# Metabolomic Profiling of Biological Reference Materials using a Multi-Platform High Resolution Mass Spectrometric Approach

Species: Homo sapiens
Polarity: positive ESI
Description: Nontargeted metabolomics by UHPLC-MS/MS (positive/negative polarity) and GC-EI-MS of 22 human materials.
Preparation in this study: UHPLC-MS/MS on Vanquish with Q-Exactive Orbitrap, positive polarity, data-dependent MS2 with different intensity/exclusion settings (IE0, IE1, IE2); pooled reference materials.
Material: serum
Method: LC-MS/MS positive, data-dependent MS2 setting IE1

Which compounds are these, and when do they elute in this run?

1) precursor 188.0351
72.0809  36 C4H10N+ | 76.8756  29 | 96.0055  141 C2H3NNaO2+ (loss of C3H8OS) | 106.0103  34 | 114.0913  60
124.0369  654 C4H7NNaO2+ (loss of CH4OS) | 171.1488  118 | 188.0352  1000 C5H11NNaO3S+ precursor
-> Methionine sulfoxide, C[S+]([O-])CCC(N)C(=O)O; C5H11NO3S, [M+Na]+. No standard was run. Likely class: Carboxylic acids and derivatives. RT = 1.69 min.
Ranked candidates for C5H11NO3S [M+Na]+: Methionine sulfoxide, C[S+]([O-])CCC(N)C(=O)O 90% | none of these 10%

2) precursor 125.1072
54.0341  7 C3H4N+ (loss of C4H9N) | 55.9346  9 | 56.0498  7 C3H6N+ (loss of C4H7N) | 68.0496  35 C4H6N+ (loss of C3H7N) | 69.0447  7 C3H5N2+ (loss of C4H8)
70.0652  140 C4H8N+ (loss of C3H5N) | 72.0807  8 C4H10N+ (loss of C3H3N) | 80.0494  12 C5H6N+ (loss of C2H7N) | 82.0651  130 C5H8N+ (loss of C2H5N) | 84.0808  9 C5H10N+ (loss of C2H3N)
94.0650  24 C6H8N+ (loss of CH5N) | 96.0807  79 C6H10N+ (loss of CH3N) | 97.0284  12 | 97.0759  60 C5H9N2+ (loss of C2H4) | 98.0962  9 C6H12N+ (loss of HCN)
100.0392  25 | 108.0808  10 C7H10N+ (loss of NH3) | 110.0474  77 | 125.1072  1000 C7H13N2+ precursor
-> Composition C7H13N2+; not identified further. Likely class: Azepanes. RT = 2.66 min

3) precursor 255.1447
110.0713  1000 C5H8N3+ | 138.0665  83 C6H8N3O+ | 143.9906  19 | 156.0768  103 C6H10N3O2+ (loss of C5H9NO) | 164.1181  33 C9H14N3+ (loss of C2H5NO3)
171.0132  31 | 209.1397  205 C10H17N4O+ (loss of CH2O2) | 237.1347  129 C11H17N4O2+ (loss of H2O) | 255.1445  433 C11H19N4O3+ precursor
-> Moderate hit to histidyl-dl-valine, CC(C)C(NC(=O)C(N)Cc1c[nH]cn1)C(=O)O; C11H18N4O3 as [M+H]+. The formula is firmer than the structure. RT = 2.29 min

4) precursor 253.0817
56.9472  16 | 74.0235  72 C2H4NO2+ | 94.0651  89 C6H8N+ | 116.0493  102 C8H6N+ | 120.0444  234 C7H6NO+
144.0445  294 C9H6NO+ | 146.0601  165 C9H8NO+ | 150.0548  28 | 162.0549  1000 C9H8NO2+ (loss of C2H5NO3) | 163.9440  24
174.0547  43 C10H8NO2+ (loss of CH5NO3) | 197.0477  21 | 208.9841  39 | 235.0715  40 | 253.0807  71 C11H13N2O5+ precursor
-> Likely formula C11H12N2O5 ([M+H]+, ion C11H13N2O5+). RT = 6.96 min.
Ranked candidates for C11H12N2O5 [M+H]+: NC(CC(=O)Nc1ccccc1C(=O)O)C(=O)O (in silico) 11% | 2-[(2-aminobenzoyl)amino]butanedioic acid, Nc1ccccc1C(=O)NC(CC(=O)O)C(=O)O 11% | 2-amino-4-[2-(carboxyamino)phenyl]-4-oxobutanoic acid, NC(CC(=O)c1ccccc1NC(=O)O)C(=O)O 4% | none of these 74%

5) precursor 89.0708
55.9346  8 | 57.0450  470 C2H5N2+ (loss of CH4O) | 58.0290  209 C2H4NO+ (loss of CH5N) | 60.9579  75 | 61.0286  38
70.9418  73 | 70.9580  16 | 71.0130  12 | 71.9292  16 | 72.0444  700 C3H6NO+ (loss of NH3)
72.0809  23 | 72.9372  12 | 75.9447  27 | 89.0709  1000 C3H9N2O+ precursor
-> Likely formula C3H8N2O ([M+H]+, ion C3H9N2O+). RT = 2.31 min.
Ranked candidates for C3H8N2O [M+H]+: methyl N'-methylcarbamimidate, CN=C(N)OC 17% | none of these 83%

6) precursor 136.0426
55.9347  170 | 56.0498  1000 C3H6N+ (loss of CH4O2S) | 71.9294  17 | 72.9371  58 | 89.9399  12
90.9477  79 | 91.0542  35 | 94.8996  19 | 105.9349  15 | 107.9504  23
108.9583  22 | 123.9454  12 | 125.9610  64
-> Composition C4H10NO2S+; not identified further. Possibly formed in the source. RT = 1.74 min

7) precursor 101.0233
55.0182  660 C3H3O+ (loss of CH2O2) | 55.0545  171 | 57.0700  13 | 59.0494  57 | 59.9305  18
72.9374  10 | 73.0284  1000 C3H5O2+ (loss of CO) | 73.0648  161 | 78.8755  11 | 83.0855  236
91.0389  57 | 101.0233  214 C4H5O3+ precursor
-> Composition C4H5O3+; not identified further. RT = 4.00 min.
Ranked candidates for C4H6O4 [M+H-H2O]+: Succinic acid, O=C(O)CCC(=O)O 30% | Methylmalonic acid, CC(C(=O)O)C(=O)O 6% | none of these 64%

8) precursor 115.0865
55.9347  82 | 57.9351  17 | 59.0494  20 | 69.0336  29 | 70.0652  1000 C4H8N+ (loss of CH3NO)
72.0444  22 | 72.9371  23 | 73.0477  28 | 73.9297  17 | 86.0712  60
87.0442  19 | 87.0685  56 | 87.0747  189 | 87.0919  27 | 97.0762  60 C5H9N2+ (loss of H2O)
104.0819  13 | 105.0849  39
-> Composition C5H11N2O+; not identified further. Likely class: Carboxylic acids and derivatives. Possibly formed in the source. RT = 1.75 min

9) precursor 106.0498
55.9347  153 | 60.0446  1000 C2H6NO+ (loss of CH2O2) | 70.0288  14 | 73.9449  22 | 88.0393  155 C3H6NO2+ (loss of H2O)
106.0498  50 C3H8NO3+ precursor
-> Likely formula C3H7NO3 ([M+H]+, ion C3H8NO3+). Likely class: Carboxylic acids and derivatives. RT = 1.97 min.
Ranked candidates for C3H7NO3 [M+H]+: SERINE, NC(CO)C(=O)O 28% | none of these 72%

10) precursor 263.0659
50.9144  15 | 86.0964  38 | 143.0601  53 C9H7N2+ | 144.0446  28 | 146.1353  18
149.9996  21 | 155.0604  75 C10H7N2+ | 156.0674  39 | 162.0549  28 | 171.0554  573 C10H7N2O+ (loss of C2H4O4)
172.8089  20 | 173.0711  435 C10H9N2O+ (loss of C2H2O4) | 189.0659  1000 C10H9N2O2+ (loss of C2H2O3) | 190.1329  20 | 199.0504  137 C11H7N2O2+ (loss of CH2O2 + H2O)
217.0395  41 | 217.0607  890 C11H9N2O3+ (loss of CH2O2) | 235.0716  73 C11H11N2O4+ (loss of CO) | 263.0662  833 C12H11N2O5+ precursor
-> Likely formula C12H10N2O5 ([M+H]+, ion C12H11N2O5+). RT = 6.90 min

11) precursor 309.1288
81.0334  60 C5H5O+ | 84.0444  50 C4H6NO+ | 97.0284  138 C5H5O2+ | 130.0499  359 C5H8NO3+ | 142.0500  80 C6H8NO3+
147.0767  87 C5H11N2O3+ | 157.0612  40 C6H9N2O3+ | 167.9960  92 | 192.0661  38 | 208.0602  364 C10H10NO4+
209.0927  44 C10H13N2O3+ | 211.0021  141 | 220.0602  46 C11H10NO4+ (loss of H11NO4) | 225.0867  773 C10H13N2O4+ (loss of CH8O4) | 226.0707  99 C10H12NO5+ (loss of CH9NO3)
237.0867  66 C11H13N2O4+ (loss of H8O4) | 238.0701  116 C11H12NO5+ (loss of H9NO3) | 255.0977  75 C11H15N2O5+ (loss of 3 H2O) | 256.0811  137 C11H14NO6+ (loss of 2 H2O + NH3) | 273.1078  1000 C11H17N2O6+ (loss of 2 H2O)
291.1184  357 C11H19N2O7+ (loss of H2O) | 309.1290  103 C11H21N2O8+ precursor
-> Likely formula C11H20N2O8 ([M+H]+, ion C11H21N2O8+). RT = 1.73 min.
Ranked candidates for C11H20N2O8 [M+H]+: NC(=O)CCC(NCC(=O)C(O)C(O)C(O)CO)C(=O)O 45% | NC(=O)CCC(NC(C=O)C(O)C(O)C(O)CO)C(=O)O (in silico) 3% | none of these 52%

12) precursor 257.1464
74.0964  11 | 86.0964  23 | 104.1069  88 C5H14NO+ | 140.0681  1000 C5H11NNaO2+ | 184.0733  115
224.0680  215 | 257.1468  103 C10H22N2NaO4+ precursor
-> Composition C10H22N2NaO4+; not identified further. Likely class: Carboxylic acids and derivatives. RT = 1.65 min

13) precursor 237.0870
60.9478  18 | 74.0237  40 | 146.0600  1000 C9H8NO+ (loss of C2H5NO3) | 148.0394  22 | 191.0818  177 C10H11N2O2+ (loss of CH2O2)
194.9441  23 | 213.9227  63 | 219.0764  65 C11H11N2O3+ (loss of H2O) | 237.0869  162 C11H13N2O4+ precursor
-> Composition C11H13N2O4+; not identified further. RT = 4.81 min.
Ranked candidates for C11H12N2O4 [M+H]+: 3-(3-hydroxy-2-oxo-2,3-dihydro-1H-indol-3-yl)-alanine, NC(CC1(O)C(=O)Nc2ccccc21)C(=O)O 18% | O=C(O)C(Cc1c[nH]c2ccc(O)cc12)NO 6% | Formylkynurenine, NC(CC(=O)c1ccccc1NC=O)C(=O)O 4% | none of these 72%

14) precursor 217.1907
73.0284  968 C3H5O2+ | 84.9595  22 | 158.1175  640 C8H16NO2+ (loss of C3H9N) | 217.1910  1000 C11H25N2O2+ precursor
-> Composition C11H25N2O2+; not identified further. RT = 2.45 min.
Ranked candidates for C11H25N2O2 [M]+: CCC(C)C(N)C(=O)OCC[N+](C)(C)C (in silico) 7% | CC(C)CC(N)C(=O)OCC[N+](C)(C)C (in silico) 6% | none of these 87%

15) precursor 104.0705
58.0654  739 C3H8N+ (loss of CH2O2) | 60.0810  1000 C3H10N+ (loss of CO2) | 62.9293  72 | 97.0074  160 | 104.0706  48 C4H10NO2+ precursor
-> Likely formula C4H9NO2 ([M+H]+, ion C4H10NO2+). RT = 6.95 min.
Ranked candidates for C4H9NO2 [M+H]+: N-Ethylglycine, CCNCC(=O)O 33% | Dimethylglycine, CN(C)CC(=O)O 9% | 2-aminobutyric acid, CCC(N)C(=O)O 6% | Methyl L-alaninate, COC(=O)C(C)N 5% | none of these 47%

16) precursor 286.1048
60.0810  23 | 86.0962  64 C5H12N+ | 103.0390  31 | 104.1069  1000 C5H14NO+ | 184.0733  310 C5H15NO4P+
209.0212  27 | 268.0939  103 C9H19NO6P+ (loss of H2O) | 286.1046  397 C9H21NO7P+ precursor
-> Composition C9H21NO7P+; not identified further. RT = 1.98 min.
Ranked candidates: alpha-lysophosphatidylcholine, C[N+](C)(C)CCOP(=O)(O)OCC(CO)OC=O as [M+H]+ 23% | C[N+](C)(C)CCOP(=O)([O-])OCC(O)COC=O as [M+H]+ (in silico) 14% | none of these 63%

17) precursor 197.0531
56.0498  64 C3H6N+ | 57.0531  50 | 82.9641  7 | 87.1067  7 | 89.8847  7
123.0527  46 C4H8N2NaO+ (loss of C2H2O3) | 136.0429  18 | 137.0465  38 | 151.0480  137 C5H8N2NaO2+ (loss of CH2O2) | 152.0320  101 C5H7NNaO3+ (loss of CH3NO)
169.0584  112 C5H10N2NaO3+ (loss of CO) | 178.1462  9 | 180.0267  182 C6H7NNaO4+ (loss of NH3) | 197.0532  1000 C6H10N2NaO4+ precursor
-> Likely formula C6H10N2O4 ([M+Na]+, ion C6H10N2NaO4+). Likely class: Carboxylic acids and derivatives. RT = 2.41 min.
Ranked candidates for C6H10N2O4 [M+Na]+: 5-amino-2-formamido-5-oxopentanoic acid, NC(=O)CCC(NC=O)C(=O)O (in silico) 20% | 4,4-diformamidobutanoic acid, O=CNC(CCC(=O)O)NC=O 4% | none of these 76%

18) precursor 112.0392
56.0498  386 C3H6N+ (loss of C2O2) | 57.0451  23 | 68.0496  114 C4H6N+ (loss of CO2) | 70.0003  34 | 70.0652  119
70.0688  23 | 70.9419  700 | 72.9628  27 | 84.0444  1000 C4H6NO+ (loss of CO) | 84.0810  47
88.9523  403 | 88.9683  53 | 94.0284  50 C5H4NO+ (loss of H2O) | 95.0605  54 | 106.9628  149
107.0009  33 | 112.0393  200 C5H6NO2+ precursor
-> Composition C5H6NO2+; not identified further. RT = 2.77 min.
Ranked candidates: 5-hydroxy-1H-pyrrole-2-carbaldehyde, O=Cc1ccc(O)[nH]1 as [M+H]+ 10% | 3-hydroxy-1H-pyrrole-2-carbaldehyde, O=Cc1[nH]ccc1O as [M+H]+ 8% | Pyroglutamic acid, O=C1CCC(C(=O)O)N1 as [M+H-H2O]+ 6% | 5-imino-4-methylfuran-2-one, CC1=CC(=O)OC1=N as [M+H]+ 4% | none of these 72%

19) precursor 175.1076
55.0546  14 C4H7+ | 56.9649  15 | 60.0560  21 | 70.0653  21 C4H8N+ | 72.0808  895 C4H10N+
80.8926  12 | 84.9595  24 | 88.0215  14 | 92.0803  29 | 118.0861  849 C5H12NO2+ (loss of C2H3NO)
120.9510  12 | 129.1022  1000 C6H13N2O+ (loss of CH2O2) | 130.0323  14 | 130.0975  17 | 131.9957  18
150.0844  12 | 157.0971  37 C7H13N2O2+ (loss of H2O) | 175.1064  74 C7H15N2O3+ precursor
-> [M+H]+, C7H14N2O3, CC(C)C(N=C(O)CN)C(=O)O, Gly-Val [level 2] Could also be CC(CC(N)=O)NC(C)C(=O)O. Belongs to Carboxylic acids and derivatives. RT = 4.69 min

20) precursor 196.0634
56.0498  43 C3H6N+ | 69.0335  85 C4H5O+ | 87.0444  20 | 92.0164  1000 C2H6NOS+ | 98.0601  49 C5H8NO+ (loss of CH6O3S)
110.0270  917 C2H8NO2S+ (loss of C4H6O2) | 136.0432  18 | 160.0424  65 C6H10NO2S+ (loss of 2 H2O) | 178.0536  46 C6H12NO3S+ (loss of H2O) | 196.0638  468 C6H14NO4S+ precursor
-> Likely formula C6H13NO4S ([M+H]+, ion C6H14NO4S+). RT = 2.58 min.
Ranked candidates for C6H13NO4S [M+H]+: CC(CC(=O)O)S(=O)(=O)CCN (in silico) 14% | none of these 86%
